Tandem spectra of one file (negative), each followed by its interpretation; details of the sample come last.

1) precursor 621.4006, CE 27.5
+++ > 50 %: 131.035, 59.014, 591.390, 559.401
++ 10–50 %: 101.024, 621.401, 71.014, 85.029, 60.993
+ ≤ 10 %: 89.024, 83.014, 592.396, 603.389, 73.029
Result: Likely formula C35H58O9 ([M-H]-, ion C35H57O9-). Confidence 0.96.

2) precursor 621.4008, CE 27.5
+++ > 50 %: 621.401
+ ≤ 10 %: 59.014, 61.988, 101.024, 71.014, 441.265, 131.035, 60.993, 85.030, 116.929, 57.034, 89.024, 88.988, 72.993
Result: Composition C35H57O9-; not identified further. Confidence 1.00.

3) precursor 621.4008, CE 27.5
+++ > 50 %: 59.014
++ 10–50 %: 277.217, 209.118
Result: No annotation.

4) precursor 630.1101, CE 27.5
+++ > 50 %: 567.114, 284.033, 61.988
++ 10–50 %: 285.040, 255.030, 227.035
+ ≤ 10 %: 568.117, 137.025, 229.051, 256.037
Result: No confident match or formula.

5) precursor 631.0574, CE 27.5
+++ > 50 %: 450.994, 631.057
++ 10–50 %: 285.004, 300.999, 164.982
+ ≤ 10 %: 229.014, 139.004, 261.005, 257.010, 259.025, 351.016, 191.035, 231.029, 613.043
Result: Likely formula C27H20O18 ([M-H]-, ion C27H19O18-). Confidence 1.00.

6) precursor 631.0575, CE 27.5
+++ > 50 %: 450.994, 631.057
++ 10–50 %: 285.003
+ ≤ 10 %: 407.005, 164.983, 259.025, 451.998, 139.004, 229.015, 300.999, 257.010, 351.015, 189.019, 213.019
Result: Likely formula C27H20O18 ([M-H]-, ion C27H19O18-). Confidence 0.98.

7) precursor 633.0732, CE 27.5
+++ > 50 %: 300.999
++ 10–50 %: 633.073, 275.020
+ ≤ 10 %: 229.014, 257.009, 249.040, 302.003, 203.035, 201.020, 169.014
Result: Likely formula C27H22O18 ([M-H]-, ion C27H21O18-). Likely class: Tannins. Confidence 1.00.

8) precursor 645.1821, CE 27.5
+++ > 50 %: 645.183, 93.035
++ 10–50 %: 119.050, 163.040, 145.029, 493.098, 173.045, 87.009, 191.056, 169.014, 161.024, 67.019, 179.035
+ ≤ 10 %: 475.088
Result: Likely formula C31H34O15 ([M-H]-, ion C31H33O15-). Confidence 0.92.

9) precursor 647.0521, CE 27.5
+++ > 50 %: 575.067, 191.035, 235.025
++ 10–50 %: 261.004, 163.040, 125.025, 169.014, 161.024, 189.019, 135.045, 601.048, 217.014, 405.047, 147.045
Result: Composition C27H19O19-; not identified further. Confidence 1.00.

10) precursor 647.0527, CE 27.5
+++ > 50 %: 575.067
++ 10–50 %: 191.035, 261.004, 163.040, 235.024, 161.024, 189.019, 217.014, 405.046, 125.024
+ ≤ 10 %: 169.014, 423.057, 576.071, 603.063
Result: Composition C27H19O19-; not identified further. Confidence 1.00.

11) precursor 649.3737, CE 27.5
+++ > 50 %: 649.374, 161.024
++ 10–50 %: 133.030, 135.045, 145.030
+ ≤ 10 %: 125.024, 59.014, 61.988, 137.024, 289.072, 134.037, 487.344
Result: Likely formula C39H54O8 ([M-H]-, ion C39H53O8-). Confidence 0.96.
Chance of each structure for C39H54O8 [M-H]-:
  3-trans-Caffeoyltormentic acid, CC1CCC2(C(=O)O)CCC3(C)C(=CCC4C5(C)CC(O)C(OC(=O)C=Cc6ccc(O)c(O)c6)C(C)(C)C5CCC43C)C2C1(C)O, p=0.11
  CC1CCC2(C(=O)O)CCC3(C)C(=CCC4C5(C)CCC(O)C(C)(COC(=O)C=Cc6ccc(O)c(O)c6)C5CCC43C)C2C1(C)O (in silico), p=0.06
  something else, p=0.83

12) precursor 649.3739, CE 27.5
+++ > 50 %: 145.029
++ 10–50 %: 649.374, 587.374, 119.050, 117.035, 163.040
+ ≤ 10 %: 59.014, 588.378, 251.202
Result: Likely formula C39H54O8 ([M-H]-, ion C39H53O8-). Confidence 0.95.

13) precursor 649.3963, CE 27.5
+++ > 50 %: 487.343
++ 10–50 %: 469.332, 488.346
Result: Likely formula C36H58O10 ([M-H]-, ion C36H57O10-). Likely class: Prenol lipids. Confidence 0.99.
Chance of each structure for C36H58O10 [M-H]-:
  Pedunculoside, CC1CCC2(C(=O)OC3OC(CO)C(O)C(O)C3O)CCC3(C)C(=CCC4C5(C)CCC(O)C(C)(CO)C5CCC43C)C2C1(C)O, p=0.13
  Rosamultin, CC1CCC2(C(=O)OC3OC(CO)C(O)C(O)C3O)CCC3(C)C(=CCC4C5(C)CC(O)C(O)C(C)(C)C5CCC43C)C2C1(C)O, p=0.06
  something else, p=0.81

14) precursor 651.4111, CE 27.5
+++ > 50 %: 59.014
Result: Composition C36H59O10-; not identified further. Confidence 0.99.
Chance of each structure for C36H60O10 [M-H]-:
  Fumihopaside A, CC(O)(C(=O)O)C1CCC2(C)C1CCC1(C)C2CCC2C3(C)CCC(O)C(C)(COC4OC(CO)C(O)C(O)C4O)C3CCC21C, p=0.10
  something else, p=0.90

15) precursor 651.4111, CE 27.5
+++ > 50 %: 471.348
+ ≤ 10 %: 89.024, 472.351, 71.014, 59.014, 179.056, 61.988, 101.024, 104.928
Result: Composition C36H59O10-; not identified further. Confidence 0.98.

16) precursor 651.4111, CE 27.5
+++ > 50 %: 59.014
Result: Composition C36H59O10-; not identified further. Confidence 0.99.
Chance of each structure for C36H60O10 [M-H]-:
  Fumihopaside A, CC(O)(C(=O)O)C1CCC2(C)C1CCC1(C)C2CCC2C3(C)CCC(O)C(C)(COC4OC(CO)C(O)C(O)C4O)C3CCC21C, p=0.10
  something else, p=0.90

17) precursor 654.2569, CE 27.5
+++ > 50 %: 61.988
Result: Not annotated.

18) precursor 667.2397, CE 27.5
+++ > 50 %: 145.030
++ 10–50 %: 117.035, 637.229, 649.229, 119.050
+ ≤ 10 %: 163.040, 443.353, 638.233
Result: Likely formula C35H40O13 ([M-H]-, ion C35H39O13-). Confidence 1.00.

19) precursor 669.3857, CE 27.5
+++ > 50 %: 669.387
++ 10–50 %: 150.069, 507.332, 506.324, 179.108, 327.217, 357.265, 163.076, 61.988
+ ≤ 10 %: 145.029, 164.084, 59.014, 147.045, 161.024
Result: Composition C35H57O12-; not identified further. Confidence 0.98.

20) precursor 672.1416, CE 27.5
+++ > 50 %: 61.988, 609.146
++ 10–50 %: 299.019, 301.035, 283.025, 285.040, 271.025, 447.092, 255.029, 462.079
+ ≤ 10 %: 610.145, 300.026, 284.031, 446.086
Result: Unassigned.

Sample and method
Species named by the depositors: Rosa multiflora
Instrument: Q Exactive
Project: Reference metabolome of Rosa multiflora, several tissues, redundant spectra removed
